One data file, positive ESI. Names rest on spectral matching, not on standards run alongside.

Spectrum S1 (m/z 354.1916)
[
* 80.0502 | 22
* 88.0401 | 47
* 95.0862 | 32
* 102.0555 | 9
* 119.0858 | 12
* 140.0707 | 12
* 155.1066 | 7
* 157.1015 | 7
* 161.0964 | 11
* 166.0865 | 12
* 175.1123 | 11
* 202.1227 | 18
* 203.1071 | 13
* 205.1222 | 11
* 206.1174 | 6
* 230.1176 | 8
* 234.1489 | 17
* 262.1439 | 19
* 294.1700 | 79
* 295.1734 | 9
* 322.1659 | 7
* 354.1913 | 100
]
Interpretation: Ion C18H28NO6+, likely [M+H]+ of C18H27NO6; structure open. Confidence 0.97. It comes off at 344 s.
Ranked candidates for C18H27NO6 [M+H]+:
- 0.14 COC(=O)CC1C(C(C)=CC=CC(C)C(=O)OC)CNC1C(=O)OC (in silico)
- 0.86 something else
Peaks:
- 80.0502: C5H6N+
- 88.0401: C3H6NO2+
- 95.0862: C7H11+
- 102.0555: C4H8NO2+
- 119.0858: C9H11+
- 140.0707: C7H10NO2+
- 155.1066: C9H15O2+
- 157.1015: C12H13+
- 161.0964: C11H13O+
- 166.0865: C9H12NO2+
- 175.1123: C12H15O+
- 202.1227: C13H16NO+
- 203.1071: C13H15O2+
- 205.1222: C13H17O2+
- 206.1174: C12H16NO2+
- 234.1489: C14H20NO2+
- 262.1439: C15H20NO3+ (C3H8O3 lost)
- 294.1700: C16H24NO4+ (C2H4O2 lost)
- 322.1659: C17H24NO5+ (CH4O lost)
- 354.1913: C18H28NO6+ (precursor)

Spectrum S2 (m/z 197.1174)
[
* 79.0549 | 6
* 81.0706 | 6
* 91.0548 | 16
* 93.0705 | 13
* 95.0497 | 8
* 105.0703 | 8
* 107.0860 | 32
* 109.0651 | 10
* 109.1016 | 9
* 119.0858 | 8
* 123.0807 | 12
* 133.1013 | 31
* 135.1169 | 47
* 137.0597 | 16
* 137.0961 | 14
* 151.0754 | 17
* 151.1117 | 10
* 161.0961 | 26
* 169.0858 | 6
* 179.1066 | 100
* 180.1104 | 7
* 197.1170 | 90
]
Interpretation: C11H16O3, seen as [M+H]+. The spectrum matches Loliolide, CC1(C)CC(O)CC2(C)OC(=O)C=C12 (MSI level 2). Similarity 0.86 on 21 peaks. It comes off at 366 s.
Peaks:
- 79.0549: C6H7+
- 81.0706: C6H9+
- 91.0548: C7H7+
- 93.0705: C7H9+
- 95.0497: C6H7O+
- 105.0703: C8H9+ (C3H8O3 lost)
- 107.0860: C8H11+ (C3H6O3 lost)
- 109.0651: C7H9O+ (C4H8O2 lost)
- 109.1016: C8H13+ (C3H4O3 lost)
- 119.0858: C9H11+ (C2H6O3 lost)
- 135.1169: C10H15+ (CH2O3 lost)
- 137.0597: C8H9O2+ (C3H8O lost)
- 137.0961: C9H13O+ (C2H4O2 lost)
- 151.0754: C9H11O2+ (C2H6O lost)
- 151.1117: C10H15O+ (CH2O2 lost)
- 161.0961: C11H13O+ (2 H2O lost)
- 179.1066: C11H15O2+ (H2O lost)
- 197.1170: C11H17O3+ (precursor)

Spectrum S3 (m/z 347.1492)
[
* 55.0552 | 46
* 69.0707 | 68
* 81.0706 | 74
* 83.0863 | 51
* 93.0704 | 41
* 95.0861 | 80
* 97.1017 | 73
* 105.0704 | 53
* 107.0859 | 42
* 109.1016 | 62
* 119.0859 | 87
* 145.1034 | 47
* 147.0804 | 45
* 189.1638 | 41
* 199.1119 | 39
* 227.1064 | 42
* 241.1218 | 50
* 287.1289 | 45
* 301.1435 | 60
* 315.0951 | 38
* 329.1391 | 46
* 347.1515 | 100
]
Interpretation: Ion formula C19H23O6+; adduct and structure open. Confidence 1.00. It comes off at 374 s.
Peaks:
- 55.0552: C4H7+
- 69.0707: C5H9+
- 81.0706: C6H9+
- 83.0863: C6H11+
- 93.0704: C7H9+
- 95.0861: C7H11+
- 97.1017: C7H13+
- 105.0704: C8H9+
- 107.0859: C8H11+
- 109.1016: C8H13+
- 119.0859: C9H11+
- 147.0804: C10H11O+
- 199.1119: C14H15O+
- 227.1064: C15H15O2+
- 287.1289: C17H19O4+ (C2H4O2 lost)
- 301.1435: C18H21O4+ (CH2O2 lost)
- 329.1391: C19H21O5+ (H2O lost)
- 347.1515: C19H23O6+ (precursor)

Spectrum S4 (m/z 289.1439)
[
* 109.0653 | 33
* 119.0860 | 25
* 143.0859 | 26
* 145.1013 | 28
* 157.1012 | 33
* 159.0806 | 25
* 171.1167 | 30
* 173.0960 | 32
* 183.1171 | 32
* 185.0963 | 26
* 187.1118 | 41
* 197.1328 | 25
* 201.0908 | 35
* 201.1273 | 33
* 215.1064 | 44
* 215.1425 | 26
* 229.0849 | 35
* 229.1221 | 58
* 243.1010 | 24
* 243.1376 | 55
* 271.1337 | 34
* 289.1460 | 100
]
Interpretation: Ion formula C17H21O4+; adduct and structure open. Confidence 1.00. It comes off at 384 s.
Peaks:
- 109.0653: C7H9O+
- 119.0860: C9H11+
- 143.0859: C11H11+
- 145.1013: C11H13+
- 157.1012: C12H13+
- 159.0806: C11H11O+
- 171.1167: C13H15+
- 173.0960: C12H13O+
- 183.1171: C14H15+
- 185.0963: C13H13O+
- 187.1118: C13H15O+
- 197.1328: C15H17+ (C2H4O4 lost)
- 201.0908: C13H13O2+ (C4H8O2 lost)
- 201.1273: C14H17O+ (C3H4O3 lost)
- 215.1064: C14H15O2+ (C3H6O2 lost)
- 229.1221: C15H17O2+ (C2H4O2 lost)
- 271.1337: C17H19O3+ (H2O lost)
- 289.1460: C17H21O4+ (precursor)

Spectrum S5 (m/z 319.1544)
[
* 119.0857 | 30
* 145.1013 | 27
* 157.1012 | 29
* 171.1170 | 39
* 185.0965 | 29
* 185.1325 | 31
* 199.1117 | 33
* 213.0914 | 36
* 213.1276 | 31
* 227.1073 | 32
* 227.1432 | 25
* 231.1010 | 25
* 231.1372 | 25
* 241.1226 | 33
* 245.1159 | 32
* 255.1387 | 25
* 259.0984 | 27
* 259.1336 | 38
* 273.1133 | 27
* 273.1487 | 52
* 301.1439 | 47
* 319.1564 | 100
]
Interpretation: Ion formula C18H23O5+; adduct and structure open. Confidence 1.00. It comes off at 382 s.
Peaks:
- 119.0857: C9H11+
- 145.1013: C11H13+
- 157.1012: C12H13+
- 171.1170: C13H15+
- 185.0965: C13H13O+
- 185.1325: C14H17+
- 199.1117: C14H15O+
- 213.0914: C14H13O2+
- 213.1276: C15H17O+
- 227.1073: C15H15O2+ (C3H8O3 lost)
- 227.1432: C16H19O+ (C2H4O4 lost)
- 241.1226: C16H17O2+ (C2H6O3 lost)
- 255.1387: C17H19O2+ (CH2O2 + H2O lost)
- 259.1336: C16H19O3+ (C2H4O2 lost)
- 273.1133: C16H17O4+ (C2H6O lost)
- 273.1487: C17H21O3+ (CH2O2 lost)
- 301.1439: C18H21O4+ (H2O lost)
- 319.1564: C18H23O5+ (precursor)

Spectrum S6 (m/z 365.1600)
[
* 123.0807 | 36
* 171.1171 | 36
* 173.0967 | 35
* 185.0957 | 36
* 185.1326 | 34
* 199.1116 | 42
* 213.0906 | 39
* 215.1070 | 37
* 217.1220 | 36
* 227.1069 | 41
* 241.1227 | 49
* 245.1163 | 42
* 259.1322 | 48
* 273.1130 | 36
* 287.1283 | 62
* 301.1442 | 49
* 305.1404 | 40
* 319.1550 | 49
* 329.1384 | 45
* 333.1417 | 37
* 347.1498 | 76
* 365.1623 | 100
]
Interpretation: Ion C19H25O7+, likely [M+H]+ of C19H24O7; structure open. Confidence 0.93. It comes off at 367 s.
Peaks:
- 171.1171: C13H15+
- 173.0967: C12H13O+
- 185.0957: C13H13O+
- 185.1326: C14H17+
- 199.1116: C14H15O+
- 215.1070: C14H15O2+
- 217.1220: C14H17O2+
- 227.1069: C15H15O2+
- 241.1227: C16H17O2+
- 273.1130: C16H17O4+ (C3H8O3 lost)
- 287.1283: C17H19O4+ (C2H6O3 lost)
- 301.1442: C18H21O4+ (CH2O2 + H2O lost)
- 305.1404: C17H21O5+ (C2H4O2 lost)
- 319.1550: C18H23O5+ (CH2O2 lost)
- 329.1384: C19H21O5+ (2 H2O lost)
- 347.1498: C19H23O6+ (H2O lost)
- 365.1623: C19H25O7+ (precursor)

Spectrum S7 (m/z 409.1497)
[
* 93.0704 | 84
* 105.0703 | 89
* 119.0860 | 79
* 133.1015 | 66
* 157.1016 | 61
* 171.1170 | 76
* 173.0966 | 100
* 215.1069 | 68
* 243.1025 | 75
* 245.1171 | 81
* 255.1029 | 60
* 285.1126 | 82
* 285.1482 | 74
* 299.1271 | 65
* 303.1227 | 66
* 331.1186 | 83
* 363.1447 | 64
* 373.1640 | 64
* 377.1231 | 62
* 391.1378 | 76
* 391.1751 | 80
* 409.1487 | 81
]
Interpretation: Ion C20H25O9+, likely [M+H]+ of C20H24O9; structure open. Confidence 0.97. It comes off at 375 s.
Peaks:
- 93.0704: C7H9+
- 105.0703: C8H9+
- 119.0860: C9H11+
- 157.1016: C12H13+
- 171.1170: C13H15+
- 173.0966: C12H13O+
- 215.1069: C14H15O2+
- 243.1025: C15H15O3+
- 245.1171: C15H17O3+
- 255.1029: C16H15O3+
- 285.1126: C17H17O4+
- 303.1227: C17H19O5+
- 331.1186: C18H19O6+ (C2H6O3 lost)
- 363.1447: C19H23O7+ (CH2O2 lost)
- 377.1231: C19H21O8+ (CH4O lost)
- 409.1487: C20H25O9+ (precursor)

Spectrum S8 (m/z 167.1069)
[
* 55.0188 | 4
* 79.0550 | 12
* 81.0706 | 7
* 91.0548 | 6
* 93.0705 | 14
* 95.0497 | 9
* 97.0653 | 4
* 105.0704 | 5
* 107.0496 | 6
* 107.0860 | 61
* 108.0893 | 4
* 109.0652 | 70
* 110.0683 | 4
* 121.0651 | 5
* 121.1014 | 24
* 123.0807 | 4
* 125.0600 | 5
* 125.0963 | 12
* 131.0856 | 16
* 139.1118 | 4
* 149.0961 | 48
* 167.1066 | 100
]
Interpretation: Ion formula C10H15O2+; adduct and structure open. Confidence 1.00. It comes off at 383 s.
Peaks:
- 55.0188: C3H3O+
- 79.0550: C6H7+ (C4H8O2 lost)
- 81.0706: C6H9+ (C4H6O2 lost)
- 91.0548: C7H7+ (C3H8O2 lost)
- 93.0705: C7H9+ (C3H6O2 lost)
- 95.0497: C6H7O+ (C4H8O lost)
- 97.0653: C6H9O+ (C4H6O lost)
- 105.0704: C8H9+ (C2H6O2 lost)
- 107.0496: C7H7O+ (C3H8O lost)
- 107.0860: C8H11+ (C2H4O2 lost)
- 109.0652: C7H9O+ (C3H6O lost)
- 121.0651: C8H9O+ (C2H6O lost)
- 125.0600: C7H9O2+ (C3H6 lost)
- 125.0963: C8H13O+ (C2H2O lost)
- 131.0856: C10H11+ (2 H2O lost)
- 139.1118: C9H15O+ (CO lost)
- 149.0961: C10H13O+ (H2O lost)
- 167.1066: C10H15O2+ (precursor)

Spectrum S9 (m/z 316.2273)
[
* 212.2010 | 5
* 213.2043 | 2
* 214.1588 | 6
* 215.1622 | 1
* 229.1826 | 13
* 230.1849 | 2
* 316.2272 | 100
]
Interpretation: Ion formula C20H30NO2+; adduct and structure open. Confidence 0.99. It comes off at 395 s.
Peaks:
- 212.2010: C13H26NO+
- 214.1588: C15H20N+
- 229.1826: C16H23N+•
- 316.2272: C20H30NO2+ (precursor)

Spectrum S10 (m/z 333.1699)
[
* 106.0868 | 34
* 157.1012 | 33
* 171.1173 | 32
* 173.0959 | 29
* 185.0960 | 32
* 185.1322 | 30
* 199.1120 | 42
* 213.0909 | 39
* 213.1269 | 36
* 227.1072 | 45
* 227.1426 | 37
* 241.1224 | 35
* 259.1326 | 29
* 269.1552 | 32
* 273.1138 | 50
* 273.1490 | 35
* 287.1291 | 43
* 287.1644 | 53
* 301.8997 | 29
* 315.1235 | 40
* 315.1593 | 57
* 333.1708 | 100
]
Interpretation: Ion formula C19H25O5+; adduct and structure open. Confidence 1.00. It comes off at 400 s.
Peaks:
- 157.1012: C12H13+
- 171.1173: C13H15+
- 173.0959: C12H13O+
- 185.0960: C13H13O+
- 185.1322: C14H17+
- 199.1120: C14H15O+
- 213.0909: C14H13O2+
- 227.1072: C15H15O2+
- 241.1224: C16H17O2+ (C3H8O3 lost)
- 269.1552: C18H21O2+ (CH2O2 + H2O lost)
- 273.1138: C16H17O4+ (C3H8O lost)
- 273.1490: C17H21O3+ (C2H4O2 lost)
- 287.1291: C17H19O4+ (C2H6O lost)
- 287.1644: C18H23O3+ (CH2O2 lost)
- 315.1593: C19H23O4+ (H2O lost)
- 333.1708: C19H25O5+ (precursor)

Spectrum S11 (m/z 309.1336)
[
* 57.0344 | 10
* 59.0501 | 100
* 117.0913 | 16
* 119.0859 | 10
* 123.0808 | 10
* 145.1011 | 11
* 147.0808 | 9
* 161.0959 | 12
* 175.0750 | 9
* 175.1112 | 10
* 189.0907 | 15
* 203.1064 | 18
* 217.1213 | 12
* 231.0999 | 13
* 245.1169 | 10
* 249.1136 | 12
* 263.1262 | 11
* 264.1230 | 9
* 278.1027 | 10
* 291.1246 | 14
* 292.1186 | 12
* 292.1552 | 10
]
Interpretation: Ion C16H21O6+, likely [M+H]+ of C16H20O6; structure open. Confidence 0.92. It comes off at 348 s.
Peaks:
- 57.0344: C3H5O+
- 59.0501: C3H7O+
- 117.0913: C6H13O2+
- 119.0859: C9H11+
- 145.1011: C11H13+
- 147.0808: C10H11O+
- 161.0959: C11H13O+
- 175.0750: C11H11O2+
- 189.0907: C12H13O2+
- 203.1064: C13H15O2+
- 249.1136: C14H17O4+ (C2H4O2 lost)
- 291.1246: C16H19O5+ (H2O lost)

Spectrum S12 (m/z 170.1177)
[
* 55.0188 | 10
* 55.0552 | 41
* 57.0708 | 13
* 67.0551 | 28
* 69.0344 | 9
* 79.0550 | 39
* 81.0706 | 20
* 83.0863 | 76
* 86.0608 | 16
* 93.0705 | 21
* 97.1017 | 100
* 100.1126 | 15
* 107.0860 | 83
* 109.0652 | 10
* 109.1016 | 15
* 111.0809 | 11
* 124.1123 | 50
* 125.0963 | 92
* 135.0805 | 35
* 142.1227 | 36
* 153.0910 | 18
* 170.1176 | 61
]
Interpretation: Ion formula C9H16NO2+; adduct and structure open. Possibly formed in the source. Confidence 1.00. It comes off at 360 s.
Peaks:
- 55.0188: C3H3O+
- 55.0552: C4H7+
- 57.0708: C4H9+
- 67.0551: C5H7+
- 69.0344: C4H5O+
- 79.0550: C6H7+ (C3H9NO2 lost)
- 81.0706: C6H9+ (C3H7NO2 lost)
- 83.0863: C6H11+ (C3H5NO2 lost)
- 86.0608: C4H8NO+ (C5H8O lost)
- 93.0705: C7H9+ (C2H7NO2 lost)
- 97.1017: C7H13+ (C2H3NO2 lost)
- 100.1126: C6H14N+ (C3H2O2 lost)
- 107.0860: C8H11+ (CH5NO2 lost)
- 109.0652: C7H9O+ (C2H7NO lost)
- 109.1016: C8H13+ (CH3NO2 lost)
- 111.0809: C7H11O+ (C2H5NO lost)
- 124.1123: C8H14N+ (CH2O2 lost)
- 125.0963: C8H13O+ (CH3NO lost)
- 135.0805: C9H11O+ (H2O + NH3 lost)
- 142.1227: C8H16NO+ (CO lost)
- 153.0910: C9H13O2+ (NH3 lost)
- 170.1176: C9H16NO2+ (precursor)

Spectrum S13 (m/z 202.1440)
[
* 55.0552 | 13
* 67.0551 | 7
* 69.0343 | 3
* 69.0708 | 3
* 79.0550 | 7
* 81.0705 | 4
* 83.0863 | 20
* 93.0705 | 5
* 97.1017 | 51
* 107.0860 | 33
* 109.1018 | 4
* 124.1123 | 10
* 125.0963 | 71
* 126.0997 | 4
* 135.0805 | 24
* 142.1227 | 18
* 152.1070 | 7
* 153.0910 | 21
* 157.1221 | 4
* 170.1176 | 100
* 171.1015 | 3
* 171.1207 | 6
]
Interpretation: Ion C10H20NO3+, likely [M+H]+ of C10H19NO3; structure open. Class: Fatty Acyls. Confidence 0.99. It comes off at 362 s.
Ranked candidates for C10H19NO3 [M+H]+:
- 0.42 methyl 9-amino-9-oxononanoate, COC(=O)CCCCCCCC(N)=O
- 0.03 10-amino-10-oxodecanoic acid, NC(=O)CCCCCCCCC(=O)O
- 0.03 8-amino-3,6-dimethyl-8-oxooctanoic acid, CC(CCC(C)CC(=O)O)CC(N)=O
- 0.52 something else
Peaks:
- 55.0552: C4H7+
- 67.0551: C5H7+
- 79.0550: C6H7+
- 81.0705: C6H9+
- 83.0863: C6H11+
- 93.0705: C7H9+
- 97.1017: C7H13+
- 107.0860: C8H11+ (C2H9NO3 lost)
- 124.1123: C8H14N+ (C2H6O3 lost)
- 125.0963: C8H13O+ (C2H7NO2 lost)
- 135.0805: C9H11O+ (CH9NO2 lost)
- 142.1227: C8H16NO+ (C2H4O2 lost)
- 152.1070: C9H14NO+ (CH6O2 lost)
- 153.0910: C9H13O2+ (CH7NO lost)
- 157.1221: C9H17O2+ (CH3NO lost)
- 170.1176: C9H16NO2+ (CH4O lost)

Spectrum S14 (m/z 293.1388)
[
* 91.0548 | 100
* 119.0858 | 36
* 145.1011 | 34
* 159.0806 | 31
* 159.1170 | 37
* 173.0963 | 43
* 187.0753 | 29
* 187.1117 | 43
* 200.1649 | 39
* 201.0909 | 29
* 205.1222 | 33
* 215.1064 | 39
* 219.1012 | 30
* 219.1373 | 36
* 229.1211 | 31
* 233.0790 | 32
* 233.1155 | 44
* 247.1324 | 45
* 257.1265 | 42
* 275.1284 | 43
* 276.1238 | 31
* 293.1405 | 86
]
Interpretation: Ion formula C16H21O5+; adduct and structure open. Confidence 1.00. It comes off at 381 s.
Peaks:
- 91.0548: C7H7+
- 119.0858: C9H11+
- 145.1011: C11H13+
- 159.0806: C11H11O+
- 159.1170: C12H15+
- 173.0963: C12H13O+
- 187.0753: C12H11O2+
- 187.1117: C13H15O+
- 201.0909: C13H13O2+ (C3H8O3 lost)
- 205.1222: C13H17O2+ (C3H4O3 lost)
- 215.1064: C14H15O2+ (C2H6O3 lost)
- 275.1284: C16H19O4+ (H2O lost)
- 293.1405: C16H21O5+ (precursor)

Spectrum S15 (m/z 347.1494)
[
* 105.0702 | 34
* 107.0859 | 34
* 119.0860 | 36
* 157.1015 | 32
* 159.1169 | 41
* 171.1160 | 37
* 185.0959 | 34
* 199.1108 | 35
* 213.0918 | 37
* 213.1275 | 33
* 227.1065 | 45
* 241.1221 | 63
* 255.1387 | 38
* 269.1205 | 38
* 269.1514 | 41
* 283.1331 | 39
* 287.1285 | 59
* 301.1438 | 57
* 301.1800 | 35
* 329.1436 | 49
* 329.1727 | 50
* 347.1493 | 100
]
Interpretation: Ion formula C19H23O6+; adduct and structure open. Confidence 1.00. It comes off at 401 s.
Peaks:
- 105.0702: C8H9+
- 107.0859: C8H11+
- 119.0860: C9H11+
- 157.1015: C12H13+
- 159.1169: C12H15+
- 185.0959: C13H13O+
- 213.0918: C14H13O2+
- 213.1275: C15H17O+
- 227.1065: C15H15O2+
- 241.1221: C16H17O2+
- 255.1387: C17H19O2+ (C2H4O4 lost)
- 283.1331: C18H19O3+ (CH2O2 + H2O lost)
- 287.1285: C17H19O4+ (C2H4O2 lost)
- 301.1438: C18H21O4+ (CH2O2 lost)
- 347.1493: C19H23O6+ (precursor)

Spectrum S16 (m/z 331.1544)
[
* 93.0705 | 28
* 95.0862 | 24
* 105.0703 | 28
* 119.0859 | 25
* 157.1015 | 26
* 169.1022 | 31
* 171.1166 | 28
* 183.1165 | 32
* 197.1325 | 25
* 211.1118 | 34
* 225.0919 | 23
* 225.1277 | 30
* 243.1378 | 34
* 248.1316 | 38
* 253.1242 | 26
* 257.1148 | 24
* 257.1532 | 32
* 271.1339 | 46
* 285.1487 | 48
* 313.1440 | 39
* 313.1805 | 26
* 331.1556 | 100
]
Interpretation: Ion formula C19H23O5+; adduct and structure open. Confidence 1.00. It comes off at 402 s.
Peaks:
- 93.0705: C7H9+
- 95.0862: C7H11+
- 105.0703: C8H9+
- 119.0859: C9H11+
- 157.1015: C12H13+
- 169.1022: C13H13+
- 171.1166: C13H15+
- 183.1165: C14H15+
- 197.1325: C15H17+
- 211.1118: C15H15O+
- 225.0919: C15H13O2+
- 225.1277: C16H17O+
- 243.1378: C16H19O2+ (C3H4O3 lost)
- 271.1339: C17H19O3+ (C2H4O2 lost)
- 285.1487: C18H21O3+ (CH2O2 lost)
- 313.1440: C19H21O4+ (H2O lost)
- 331.1556: C19H23O5+ (precursor)

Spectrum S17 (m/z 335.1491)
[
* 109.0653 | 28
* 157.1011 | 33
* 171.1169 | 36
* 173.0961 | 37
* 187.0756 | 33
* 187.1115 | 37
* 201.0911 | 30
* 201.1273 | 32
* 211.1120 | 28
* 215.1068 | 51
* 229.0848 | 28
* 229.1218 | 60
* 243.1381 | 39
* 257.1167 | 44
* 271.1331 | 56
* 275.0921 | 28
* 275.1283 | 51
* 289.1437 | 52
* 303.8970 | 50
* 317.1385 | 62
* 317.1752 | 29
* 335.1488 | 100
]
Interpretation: Ion formula C18H23O6+; adduct and structure open. Confidence 1.00. It comes off at 388 s.
Peaks:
- 109.0653: C7H9O+
- 157.1011: C12H13+
- 171.1169: C13H15+
- 173.0961: C12H13O+
- 187.0756: C12H11O2+
- 187.1115: C13H15O+
- 201.0911: C13H13O2+
- 201.1273: C14H17O+
- 211.1120: C15H15O+
- 215.1068: C14H15O2+
- 243.1381: C16H19O2+ (C2H4O4 lost)
- 271.1331: C17H19O3+ (CH2O2 + H2O lost)
- 275.0921: C15H15O5+ (C3H8O lost)
- 275.1283: C16H19O4+ (C2H4O2 lost)
- 289.1437: C17H21O4+ (CH2O2 lost)
- 317.1385: C18H21O5+ (H2O lost)
- 335.1488: C18H23O6+ (precursor)

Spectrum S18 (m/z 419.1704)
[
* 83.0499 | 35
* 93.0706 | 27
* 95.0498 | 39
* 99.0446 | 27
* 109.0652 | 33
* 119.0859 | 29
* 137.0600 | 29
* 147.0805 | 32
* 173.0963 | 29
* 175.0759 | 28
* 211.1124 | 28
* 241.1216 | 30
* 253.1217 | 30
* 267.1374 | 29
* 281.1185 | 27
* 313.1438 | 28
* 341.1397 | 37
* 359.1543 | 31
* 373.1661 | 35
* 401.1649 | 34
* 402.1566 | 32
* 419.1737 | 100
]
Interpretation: Ion formula C22H27O8+; adduct and structure open. Confidence 1.00. It comes off at 334 s.
Peaks:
- 83.0499: C5H7O+
- 93.0706: C7H9+
- 95.0498: C6H7O+
- 99.0446: C5H7O2+
- 109.0652: C7H9O+
- 119.0859: C9H11+
- 137.0600: C8H9O2+
- 147.0805: C10H11O+
- 173.0963: C12H13O+
- 175.0759: C11H11O2+
- 211.1124: C15H15O+
- 281.1185: C18H17O3+
- 313.1438: C19H21O4+
- 341.1397: C20H21O5+ (C2H6O3 lost)
- 373.1661: C21H25O6+ (CH2O2 lost)
- 419.1737: C22H27O8+ (precursor)

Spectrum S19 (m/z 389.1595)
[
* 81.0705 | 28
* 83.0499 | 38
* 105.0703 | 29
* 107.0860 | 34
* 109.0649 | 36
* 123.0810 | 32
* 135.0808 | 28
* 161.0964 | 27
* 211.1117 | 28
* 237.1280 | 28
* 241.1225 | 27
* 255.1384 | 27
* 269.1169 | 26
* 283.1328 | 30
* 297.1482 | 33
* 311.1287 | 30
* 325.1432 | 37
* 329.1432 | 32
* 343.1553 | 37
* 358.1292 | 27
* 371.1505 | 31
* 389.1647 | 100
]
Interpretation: Ion formula C21H25O7+; adduct and structure open. Confidence 1.00. It comes off at 360 s.
Peaks:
- 81.0705: C6H9+
- 83.0499: C5H7O+
- 105.0703: C8H9+
- 107.0860: C8H11+
- 109.0649: C7H9O+
- 135.0808: C9H11O+
- 161.0964: C11H13O+
- 211.1117: C15H15O+
- 237.1280: C17H17O+
- 241.1225: C16H17O2+
- 255.1384: C17H19O2+
- 283.1328: C18H19O3+
- 311.1287: C19H19O4+ (C2H6O3 lost)
- 343.1553: C20H23O5+ (CH2O2 lost)
- 371.1505: C21H23O6+ (H2O lost)
- 389.1647: C21H25O7+ (precursor)

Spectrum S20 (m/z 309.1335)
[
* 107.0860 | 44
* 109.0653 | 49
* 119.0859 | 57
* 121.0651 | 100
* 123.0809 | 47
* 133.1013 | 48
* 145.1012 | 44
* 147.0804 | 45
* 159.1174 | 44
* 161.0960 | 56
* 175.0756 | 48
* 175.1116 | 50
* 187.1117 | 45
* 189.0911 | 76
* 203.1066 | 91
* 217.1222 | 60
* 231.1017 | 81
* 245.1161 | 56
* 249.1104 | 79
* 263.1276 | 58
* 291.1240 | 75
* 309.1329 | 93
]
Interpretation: Ion C16H21O6+, likely [M+H]+ of C16H20O6; structure open. Confidence 0.83. It comes off at 386 s.
Peaks:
- 107.0860: C8H11+
- 109.0653: C7H9O+
- 119.0859: C9H11+
- 121.0651: C8H9O+
- 145.1012: C11H13+
- 147.0804: C10H11O+
- 159.1174: C12H15+
- 161.0960: C11H13O+
- 175.0756: C11H11O2+
- 175.1116: C12H15O+
- 187.1117: C13H15O+
- 189.0911: C12H13O2+
- 203.1066: C13H15O2+
- 217.1222: C14H17O2+ (C2H4O4 lost)
- 231.1017: C14H15O3+ (C2H6O3 lost)
- 291.1240: C16H19O5+ (H2O lost)
- 309.1329: C16H21O6+ (precursor)

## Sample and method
Listed for the study as a whole: Synechococcus, environmental samples
MS platform: Q Exactive
Material: marine DOM
Method: Neg mode, MS1
Title: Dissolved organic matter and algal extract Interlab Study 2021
